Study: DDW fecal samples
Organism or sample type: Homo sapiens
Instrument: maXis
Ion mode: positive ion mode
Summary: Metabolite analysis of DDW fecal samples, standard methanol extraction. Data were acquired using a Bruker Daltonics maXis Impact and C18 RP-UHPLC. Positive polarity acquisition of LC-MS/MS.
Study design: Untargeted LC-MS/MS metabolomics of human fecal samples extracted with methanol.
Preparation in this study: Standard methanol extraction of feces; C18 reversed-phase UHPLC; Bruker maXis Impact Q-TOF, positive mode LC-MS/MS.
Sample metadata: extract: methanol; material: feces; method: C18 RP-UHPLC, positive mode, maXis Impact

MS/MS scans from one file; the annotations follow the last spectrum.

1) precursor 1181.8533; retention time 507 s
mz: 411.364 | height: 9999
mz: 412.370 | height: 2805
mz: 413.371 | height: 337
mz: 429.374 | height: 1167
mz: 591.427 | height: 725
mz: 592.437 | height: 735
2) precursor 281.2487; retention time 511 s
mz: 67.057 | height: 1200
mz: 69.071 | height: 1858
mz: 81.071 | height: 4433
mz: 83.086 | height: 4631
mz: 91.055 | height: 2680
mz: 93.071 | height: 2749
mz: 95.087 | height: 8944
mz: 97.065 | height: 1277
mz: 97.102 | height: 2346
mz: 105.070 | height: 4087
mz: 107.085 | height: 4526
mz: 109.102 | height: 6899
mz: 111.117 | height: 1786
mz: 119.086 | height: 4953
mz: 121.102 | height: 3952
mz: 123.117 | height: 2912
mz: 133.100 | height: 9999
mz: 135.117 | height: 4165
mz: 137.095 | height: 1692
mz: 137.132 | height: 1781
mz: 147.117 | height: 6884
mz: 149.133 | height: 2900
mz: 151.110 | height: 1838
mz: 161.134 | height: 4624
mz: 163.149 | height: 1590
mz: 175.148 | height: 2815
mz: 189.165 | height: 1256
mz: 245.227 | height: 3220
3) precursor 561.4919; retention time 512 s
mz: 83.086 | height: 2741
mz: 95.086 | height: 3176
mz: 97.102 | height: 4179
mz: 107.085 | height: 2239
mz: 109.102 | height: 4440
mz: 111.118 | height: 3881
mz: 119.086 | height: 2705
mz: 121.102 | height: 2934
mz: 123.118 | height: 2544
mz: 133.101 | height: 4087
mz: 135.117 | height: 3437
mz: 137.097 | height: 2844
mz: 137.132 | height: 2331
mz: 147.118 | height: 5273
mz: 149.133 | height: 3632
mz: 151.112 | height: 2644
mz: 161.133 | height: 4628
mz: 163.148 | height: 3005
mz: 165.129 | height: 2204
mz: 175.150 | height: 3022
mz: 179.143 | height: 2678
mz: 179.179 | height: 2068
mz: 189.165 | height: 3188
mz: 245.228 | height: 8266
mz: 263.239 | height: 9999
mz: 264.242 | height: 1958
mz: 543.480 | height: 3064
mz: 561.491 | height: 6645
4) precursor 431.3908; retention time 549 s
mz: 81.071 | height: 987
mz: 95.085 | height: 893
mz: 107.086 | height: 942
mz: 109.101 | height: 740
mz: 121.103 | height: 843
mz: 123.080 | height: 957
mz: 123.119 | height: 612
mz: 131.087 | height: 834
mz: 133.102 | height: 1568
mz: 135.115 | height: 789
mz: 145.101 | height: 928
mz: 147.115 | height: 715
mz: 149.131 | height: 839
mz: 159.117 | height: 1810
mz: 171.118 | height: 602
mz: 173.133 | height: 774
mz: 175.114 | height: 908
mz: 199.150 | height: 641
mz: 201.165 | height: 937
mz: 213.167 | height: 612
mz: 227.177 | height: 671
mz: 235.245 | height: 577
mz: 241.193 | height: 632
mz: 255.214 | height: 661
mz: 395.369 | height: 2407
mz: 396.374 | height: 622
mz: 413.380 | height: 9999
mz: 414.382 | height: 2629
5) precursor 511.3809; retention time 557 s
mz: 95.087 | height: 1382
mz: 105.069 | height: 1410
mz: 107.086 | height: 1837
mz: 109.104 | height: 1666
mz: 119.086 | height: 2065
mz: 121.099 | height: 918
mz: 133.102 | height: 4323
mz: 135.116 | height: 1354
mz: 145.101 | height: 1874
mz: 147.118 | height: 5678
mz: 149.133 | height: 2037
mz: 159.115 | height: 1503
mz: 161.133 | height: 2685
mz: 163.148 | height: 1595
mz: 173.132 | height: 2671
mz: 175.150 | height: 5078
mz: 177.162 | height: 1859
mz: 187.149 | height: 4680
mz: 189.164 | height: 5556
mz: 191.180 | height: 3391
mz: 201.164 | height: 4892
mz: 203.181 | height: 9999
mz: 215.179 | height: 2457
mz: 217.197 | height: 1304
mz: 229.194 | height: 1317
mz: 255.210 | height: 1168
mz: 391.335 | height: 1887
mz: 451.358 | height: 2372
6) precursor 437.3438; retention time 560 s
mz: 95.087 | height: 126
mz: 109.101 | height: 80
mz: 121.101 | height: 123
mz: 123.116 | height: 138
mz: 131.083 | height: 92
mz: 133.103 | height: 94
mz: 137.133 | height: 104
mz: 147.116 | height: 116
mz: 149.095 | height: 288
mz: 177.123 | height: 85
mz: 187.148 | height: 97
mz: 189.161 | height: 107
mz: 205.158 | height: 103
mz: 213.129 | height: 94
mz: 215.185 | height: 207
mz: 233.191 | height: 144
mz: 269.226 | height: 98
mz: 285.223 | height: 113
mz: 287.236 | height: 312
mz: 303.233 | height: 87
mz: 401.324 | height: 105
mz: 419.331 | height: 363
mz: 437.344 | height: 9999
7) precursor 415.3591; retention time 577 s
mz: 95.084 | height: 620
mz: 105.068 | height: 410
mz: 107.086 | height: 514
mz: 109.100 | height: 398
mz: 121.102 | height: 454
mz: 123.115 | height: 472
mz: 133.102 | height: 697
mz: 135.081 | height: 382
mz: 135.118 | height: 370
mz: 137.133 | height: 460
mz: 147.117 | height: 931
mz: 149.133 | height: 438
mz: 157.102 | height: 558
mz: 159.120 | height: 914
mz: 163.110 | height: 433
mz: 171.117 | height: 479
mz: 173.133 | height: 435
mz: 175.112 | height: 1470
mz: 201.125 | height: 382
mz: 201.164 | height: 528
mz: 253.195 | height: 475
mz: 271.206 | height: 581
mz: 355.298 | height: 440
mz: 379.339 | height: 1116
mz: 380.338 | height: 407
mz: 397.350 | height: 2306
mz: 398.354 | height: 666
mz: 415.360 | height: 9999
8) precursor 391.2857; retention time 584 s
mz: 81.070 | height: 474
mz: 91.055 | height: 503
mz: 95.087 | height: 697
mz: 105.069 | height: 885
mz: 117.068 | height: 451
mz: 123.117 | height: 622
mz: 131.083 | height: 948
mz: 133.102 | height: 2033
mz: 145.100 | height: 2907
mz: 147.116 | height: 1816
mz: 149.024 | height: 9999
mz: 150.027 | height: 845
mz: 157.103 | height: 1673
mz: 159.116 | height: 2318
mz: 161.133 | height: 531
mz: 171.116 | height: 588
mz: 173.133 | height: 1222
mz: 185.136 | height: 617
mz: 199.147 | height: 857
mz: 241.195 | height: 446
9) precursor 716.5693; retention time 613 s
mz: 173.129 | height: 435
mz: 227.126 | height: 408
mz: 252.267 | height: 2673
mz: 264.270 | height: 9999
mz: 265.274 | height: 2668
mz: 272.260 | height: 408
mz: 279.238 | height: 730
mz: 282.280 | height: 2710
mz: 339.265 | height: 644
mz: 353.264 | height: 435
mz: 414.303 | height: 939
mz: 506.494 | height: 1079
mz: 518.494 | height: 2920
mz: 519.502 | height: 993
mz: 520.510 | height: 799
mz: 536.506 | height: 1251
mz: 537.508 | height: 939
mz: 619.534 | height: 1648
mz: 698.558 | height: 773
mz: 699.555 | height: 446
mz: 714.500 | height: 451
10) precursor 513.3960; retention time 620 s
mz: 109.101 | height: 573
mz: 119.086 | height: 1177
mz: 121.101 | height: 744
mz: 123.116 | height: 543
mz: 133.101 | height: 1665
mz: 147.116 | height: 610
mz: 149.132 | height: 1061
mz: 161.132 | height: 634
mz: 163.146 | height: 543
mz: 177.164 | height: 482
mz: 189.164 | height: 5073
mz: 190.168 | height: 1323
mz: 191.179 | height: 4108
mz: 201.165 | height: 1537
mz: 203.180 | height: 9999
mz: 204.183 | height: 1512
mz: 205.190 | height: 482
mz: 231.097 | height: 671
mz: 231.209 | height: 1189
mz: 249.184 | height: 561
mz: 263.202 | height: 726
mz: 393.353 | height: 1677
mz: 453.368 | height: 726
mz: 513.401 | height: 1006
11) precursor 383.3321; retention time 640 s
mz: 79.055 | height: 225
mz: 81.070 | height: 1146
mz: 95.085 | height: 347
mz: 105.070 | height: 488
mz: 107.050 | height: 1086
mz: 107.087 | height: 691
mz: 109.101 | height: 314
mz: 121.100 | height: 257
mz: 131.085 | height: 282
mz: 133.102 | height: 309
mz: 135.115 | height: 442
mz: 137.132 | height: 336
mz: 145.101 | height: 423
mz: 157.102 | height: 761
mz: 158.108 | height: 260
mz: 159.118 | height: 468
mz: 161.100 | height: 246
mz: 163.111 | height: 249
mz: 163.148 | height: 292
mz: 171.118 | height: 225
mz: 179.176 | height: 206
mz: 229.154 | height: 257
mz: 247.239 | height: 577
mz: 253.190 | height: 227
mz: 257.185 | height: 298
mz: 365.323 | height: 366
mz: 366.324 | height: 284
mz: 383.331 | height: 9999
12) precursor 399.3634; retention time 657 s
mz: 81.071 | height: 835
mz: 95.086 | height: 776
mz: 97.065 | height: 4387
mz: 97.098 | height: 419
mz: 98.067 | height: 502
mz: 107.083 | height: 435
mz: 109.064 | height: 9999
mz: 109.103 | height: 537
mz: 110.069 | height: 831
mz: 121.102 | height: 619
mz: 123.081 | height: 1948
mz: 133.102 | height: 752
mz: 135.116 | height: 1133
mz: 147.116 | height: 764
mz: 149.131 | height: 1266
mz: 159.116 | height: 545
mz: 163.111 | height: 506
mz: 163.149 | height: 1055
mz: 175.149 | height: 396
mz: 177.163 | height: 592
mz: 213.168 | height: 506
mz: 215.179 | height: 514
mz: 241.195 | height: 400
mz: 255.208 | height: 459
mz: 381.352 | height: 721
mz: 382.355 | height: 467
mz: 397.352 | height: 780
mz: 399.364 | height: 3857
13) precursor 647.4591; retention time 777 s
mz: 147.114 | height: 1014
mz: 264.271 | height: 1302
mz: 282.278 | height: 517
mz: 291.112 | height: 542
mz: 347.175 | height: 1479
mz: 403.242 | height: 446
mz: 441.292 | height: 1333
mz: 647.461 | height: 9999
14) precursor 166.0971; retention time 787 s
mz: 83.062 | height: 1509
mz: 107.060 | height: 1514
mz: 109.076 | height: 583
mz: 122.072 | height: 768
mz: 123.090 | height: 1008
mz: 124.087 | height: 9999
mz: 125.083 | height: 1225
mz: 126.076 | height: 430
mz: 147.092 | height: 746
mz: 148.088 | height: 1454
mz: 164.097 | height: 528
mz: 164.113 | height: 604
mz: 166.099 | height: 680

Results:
1 (1181.8533): Ion formula C70H117O14+; adduct and structure open. Class: Steroids and steroid derivatives.
Candidates for C35H58O7 [2M+H]+, with the chance of each: CCC(CCC(C)C1CCC2C3C(=O)C=C4CC(OC5OC(CO)C(O)C(O)C5O)CCC4(C)C3CCC12C)C(C)C 30% | other 70%
Assigned peaks: m/z 429.374 C29H49O2+ | m/z 411.364 C29H47O+
2 (281.2487): Ion formula C18H33O2+; adduct and structure open.
Assigned peaks: m/z 245.227 C18H29+ (2 H2O lost) | m/z 163.149 C12H19+ | m/z 151.110 C10H15O+ | m/z 149.133 C11H17+ | m/z 147.117 C11H15+ | m/z 137.132 C10H17+ | m/z 137.095 C9H13O+ | m/z 135.117 C10H15+ | m/z 133.100 C10H13+ | m/z 123.117 C9H15+ | m/z 121.102 C9H13+ | m/z 119.086 C9H11+ | m/z 111.117 C8H15+ | m/z 109.102 C8H13+ | m/z 107.085 C8H11+ | m/z 105.070 C8H9+ | m/z 97.102 C7H13+ | m/z 97.065 C6H9O+ | m/z 95.087 C7H11+ | m/z 93.071 C7H9+ | m/z 91.055 C7H7+ | m/z 83.086 C6H11+ | m/z 81.071 C6H9+ | m/z 69.071 C5H9+
3 (561.4919): Ion formula C36H65O4+; adduct and structure open. Class: Fatty Acyls. Estimated probability 1.00.
Assigned peaks: m/z 561.491 C36H65O4+ (precursor) | m/z 543.480 C36H63O3+ (H2O lost) | m/z 263.239 C18H31O+ | m/z 245.228 C18H29+ | m/z 189.165 C14H21+ | m/z 179.179 C13H23+ | m/z 179.143 C12H19O+ | m/z 175.150 C13H19+ | m/z 165.129 C11H17O+ | m/z 163.148 C12H19+ | m/z 161.133 C12H17+ | m/z 151.112 C10H15O+ | m/z 149.133 C11H17+ | m/z 147.118 C11H15+ | m/z 137.132 C10H17+ | m/z 137.097 C9H13O+ | m/z 135.117 C10H15+ | m/z 133.101 C10H13+ | m/z 123.118 C9H15+ | m/z 121.102 C9H13+ | m/z 119.086 C9H11+ | m/z 111.118 C8H15+ | m/z 109.102 C8H13+ | m/z 107.085 C8H11+ | m/z 97.102 C7H13+ | m/z 95.086 C7H11+ | m/z 83.086 C6H11+
4 (431.3908): C29H51O2+; most likely C29H50O2 as [M+H]+. No structure assigned. Class: Steroids and steroid derivatives.
Candidates for C29H50O2 [M+H]+, with the chance of each: Stigmast-4-ene-3,6-diol, CCC(CCC(C)C1CCC2C3CC(O)C4=CC(O)CCC4(C)C3CCC12C)C(C)C 22% | CCC(CCC(C)C1CCC2C3C=CC4(O)CC(O)CCC4(C)C3CCC12C)C(C)C 7% | CCC(CCC(C)C1CCC2C3CC4OC45CC(O)CCC5(C)C3CCC12C)C(C)C 4% | CC(C)CCCC(C)C1CCC2C3CC=C4C(C)(C)C(O)C(O)CC4(C)C3CCC12C 3% | other 64%
Assigned peaks: m/z 413.380 C29H49O+ (H2O lost) | m/z 395.369 C29H47+ (2 H2O lost) | m/z 201.165 C15H21+ | m/z 199.150 C15H19+ | m/z 173.133 C13H17+ | m/z 171.118 C13H15+ | m/z 159.117 C12H15+ | m/z 149.131 C11H17+ | m/z 147.115 C11H15+ | m/z 145.101 C11H13+ | m/z 135.115 C10H15+ | m/z 133.102 C10H13+ | m/z 131.087 C10H11+ | m/z 123.080 C8H11O+ | m/z 109.101 C8H13+ | m/z 107.086 C8H11+ | m/z 95.085 C7H11+ | m/z 81.071 C6H9+
5 (511.3809): Ion formula C33H51O4+; adduct and structure open. Class: Prenol lipids.
Assigned peaks: m/z 451.358 C31H47O2+ (C2H4O2 lost) | m/z 391.335 C29H43+ | m/z 255.210 C19H27+ | m/z 229.194 C17H25+ | m/z 217.197 C16H25+ | m/z 215.179 C16H23+ | m/z 203.181 C15H23+ | m/z 201.164 C15H21+ | m/z 191.180 C14H23+ | m/z 189.164 C14H21+ | m/z 187.149 C14H19+ | m/z 177.162 C13H21+ | m/z 175.150 C13H19+ | m/z 173.132 C13H17+ | m/z 163.148 C12H19+ | m/z 161.133 C12H17+ | m/z 159.115 C12H15+ | m/z 149.133 C11H17+ | m/z 147.118 C11H15+ | m/z 145.101 C11H13+ | m/z 135.116 C10H15+ | m/z 133.102 C10H13+ | m/z 119.086 C9H11+ | m/z 107.086 C8H11+ | m/z 105.069 C8H9+ | m/z 95.087 C7H11+
6 (437.3438): Ion formula C30H45O2+; adduct and structure open.
Candidates for C30H44O2 [M+H]+, with the chance of each: CC1CCC2(C)CCC3(C)C(=CC(=O)C4C5(C)C=CC(=O)C(C)(C)C5CCC43C)C2C1C (in silico) 10% | CC1(C)CCC2(C)CCC3(C)C(=CC(=O)C4C5(C)C=CC(=O)C(C)(C)C5CCC43C)C2C1 (in silico) 8% | other 82%
Assigned peaks: m/z 437.344 C30H45O2+ (precursor) | m/z 419.331 C30H43O+ (H2O lost) | m/z 401.324 C30H41+ (2 H2O lost) | m/z 303.233 C20H31O2+ | m/z 287.236 C20H31O+ | m/z 285.223 C20H29O+ | m/z 269.226 C20H29+ | m/z 233.191 C16H25O+ | m/z 213.129 C15H17O+ | m/z 205.158 C14H21O+ | m/z 187.148 C14H19+ | m/z 149.095 C10H13O+ | m/z 147.116 C11H15+ | m/z 137.133 C10H17+ | m/z 123.116 C9H15+ | m/z 121.101 C9H13+ | m/z 109.101 C8H13+ | m/z 95.087 C7H11+
7 (415.3591): C28H47O2+; most likely C28H46O2 as [M+H]+. No structure assigned. Class: Steroids and steroid derivatives. Estimated probability 0.81.
Candidates for C28H46O2 [M+H]+, with the chance of each: CC(C)C(C)CCC(C)C1CCC2C3C(C=O)=C4CC(O)CCC4(C)C3CCC12C 17% | 7-Ketocampesterol, CC(C)C(C)CCC(C)C1CCC2C3C(=O)C=C4CC(O)CCC4(C)C3CCC12C 12% | CCC(CCCC1CCC2C3C(=O)C=C4CC(O)CCC4(C)C3CCC12C)C(C)C 3% | other 68%
Assigned peaks: m/z 415.360 C28H47O2+ (precursor) | m/z 397.350 C28H45O+ (H2O lost) | m/z 379.339 C28H43+ (2 H2O lost) | m/z 355.298 C25H39O+ (C3H8O lost) | m/z 271.206 C19H27O+ | m/z 201.164 C15H21+ | m/z 201.125 C14H17O+ | m/z 175.112 C12H15O+ | m/z 173.133 C13H17+ | m/z 171.117 C13H15+ | m/z 157.102 C12H13+ | m/z 149.133 C11H17+ | m/z 147.117 C11H15+ | m/z 137.133 C10H17+ | m/z 135.118 C10H15+ | m/z 135.081 C9H11O+ | m/z 133.102 C10H13+ | m/z 123.115 C9H15+ | m/z 121.102 C9H13+ | m/z 109.100 C8H13+ | m/z 107.086 C8H11+ | m/z 105.068 C8H9+ | m/z 95.084 C7H11+
8 (391.2857): C24H39O4+; most likely C24H38O4 as [M+H]+. No structure assigned. Estimated probability 0.93.
Assigned peaks: m/z 241.195 C18H25+ | m/z 199.147 C15H19+ | m/z 173.133 C13H17+ | m/z 171.116 C13H15+ | m/z 161.133 C12H17+ | m/z 159.116 C12H15+ | m/z 157.103 C12H13+ | m/z 149.024 C8H5O3+ | m/z 147.116 C11H15+ | m/z 145.100 C11H13+ | m/z 133.102 C10H13+ | m/z 123.117 C9H15+ | m/z 105.069 C8H9+ | m/z 95.087 C7H11+ | m/z 91.055 C7H7+ | m/z 81.070 C6H9+
9 (716.5693): C40H78NO9+; most likely C40H77NO9 as [M+H]+. No structure assigned. Class: Sphingolipids. Estimated probability 0.98.
Assigned peaks: m/z 698.558 C40H76NO8+ (H2O lost) | m/z 619.534 C39H71O5+ (CH7NO4 lost) | m/z 537.508 C38H65O+ | m/z 536.506 C34H66NO3+ | m/z 520.510 C34H66NO2+ | m/z 518.494 C34H64NO2+ | m/z 506.494 C33H64NO2+ | m/z 339.265 C24H35O+ | m/z 282.280 C18H36NO+ | m/z 272.260 C16H34NO2+ | m/z 264.270 C18H34N+ | m/z 252.267 C17H34N+ | m/z 227.126 C12H19O4+
10 (513.3960): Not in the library, but it fragments like Oleanolic acid 3-acetate (CC(=O)OC1CCC2(C)C(CCC3(C)C2CC=C2C4CC(C)(C)CCC4(C(=O)O)CCC23C)C1(C)C) offset by +14.0157 = +CH2. (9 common, 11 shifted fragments) Ion C33H53O4+, neutral C33H52O4. Likely change: one more CH2 (methylated form or homolog). The link is tentative.
Assigned peaks: m/z 393.353 C29H45+ | m/z 263.202 C17H27O2+ | m/z 249.184 C16H25O2+ | m/z 231.209 C17H27+ | m/z 203.180 C15H23+ | m/z 201.165 C15H21+ | m/z 191.179 C14H23+ | m/z 189.164 C14H21+ | m/z 177.164 C13H21+ | m/z 161.132 C12H17+ | m/z 149.132 C11H17+ | m/z 147.116 C11H15+ | m/z 133.101 C10H13+ | m/z 123.116 C9H15+ | m/z 121.101 C9H13+ | m/z 119.086 C9H11+ | m/z 109.101 C8H13+
11 (383.3321): Ion formula C27H43O+; adduct and structure open. Estimated probability 1.00.
Candidates, with the chance of each: alfacalcidol, C=C1C(=CC=C2CCCC3(C)C2CCC3C(C)CCCC(C)C)CC(O)CC1O as [M+H-H2O]+ 25% | CC(C)CCCC(C)C1CCC2C3=CC=C4CC(O)C=CC4(C)C3CCC21C as [M+H]+ 10% | 3,5-cholestadien-7-one, CC(C)CCCC(C)C1CCC2C3C(=O)C=C4C=CCCC4(C)C3CCC12C as [M+H]+ 9% | C=C1CCC(O)CC1=CC(O)=C1CCCC2(C)C1CCC2C(C)CCCC(C)C as [M+H-H2O]+ 3% | other 53%
Assigned peaks: m/z 383.331 C27H43O+ (precursor) | m/z 365.323 C27H41+ (H2O lost) | m/z 247.239 C18H31+ | m/z 171.118 C13H15+ | m/z 163.148 C12H19+ | m/z 163.111 C11H15O+ | m/z 159.118 C12H15+ | m/z 157.102 C12H13+ | m/z 145.101 C11H13+ | m/z 137.132 C10H17+ | m/z 135.115 C10H15+ | m/z 133.102 C10H13+ | m/z 131.085 C10H11+ | m/z 121.100 C9H13+ | m/z 109.101 C8H13+ | m/z 107.087 C8H11+ | m/z 107.050 C7H7O+ | m/z 105.070 C8H9+ | m/z 95.085 C7H11+ | m/z 81.070 C6H9+ | m/z 79.055 C6H7+
12 (399.3634): C28H47O+; most likely C28H46O as [M+H]+. No structure assigned. Class: Steroids and steroid derivatives. Estimated probability 0.89.
Candidates for C28H46O [M+H]+, with the chance of each: campest-4-en-3-one, CC(C)C(C)CCC(C)C1CCC2C3CCC4=CC(=O)CCC4(C)C3CCC12C 30% | CCC(C)CCCC(C)C1CCC2C3CCC4=CC(=O)CCC4(C)C3CCC12C 7% | CCC(CCCC1CCC2C3CCC4=CC(=O)CCC4(C)C3CCC12C)C(C)C 4% | CC(C)CCCC(C)C1CCC2C3C(C)CC4=CC(=O)CCC4(C)C3CCC12C 3% | other 56%
Assigned peaks: m/z 399.364 C28H47O+ (precursor) | m/z 381.352 C28H45+ (H2O lost) | m/z 255.208 C19H27+ | m/z 215.179 C16H23+ | m/z 177.163 C13H21+ | m/z 163.149 C12H19+ | m/z 163.111 C11H15O+ | m/z 159.116 C12H15+ | m/z 149.131 C11H17+ | m/z 147.116 C11H15+ | m/z 135.116 C10H15+ | m/z 133.102 C10H13+ | m/z 123.081 C8H11O+ | m/z 121.102 C9H13+ | m/z 109.103 C8H13+ | m/z 109.064 C7H9O+ | m/z 97.065 C6H9O+ | m/z 95.086 C7H11+ | m/z 81.071 C6H9+
13 (647.4591): C42H64O3P+; most likely C42H63O3P as [M+H]+. No structure assigned.
Assigned peaks: m/z 647.461 C42H64O3P+ (precursor) | m/z 403.242 C24H36O3P+ | m/z 347.175 C20H28O3P+ | m/z 291.112 C16H20O3P+
14 (166.0971): C8H12N3O+; most likely C8H11N3O as [M+H]+. No structure assigned.
Assigned peaks: m/z 148.088 C8H10N3+ (H2O lost) | m/z 124.087 C6H10N3+ (C2H2O lost) | m/z 123.090 C7H11N2+ (HNCO lost) | m/z 122.072 C6H8N3+ (C2H4O lost) | m/z 109.076 C6H9N2+ (C2H3NO lost) | m/z 107.060 C6H7N2+ (C2H5NO lost) | m/z 83.062 C4H7N2+ (C4H5NO lost)
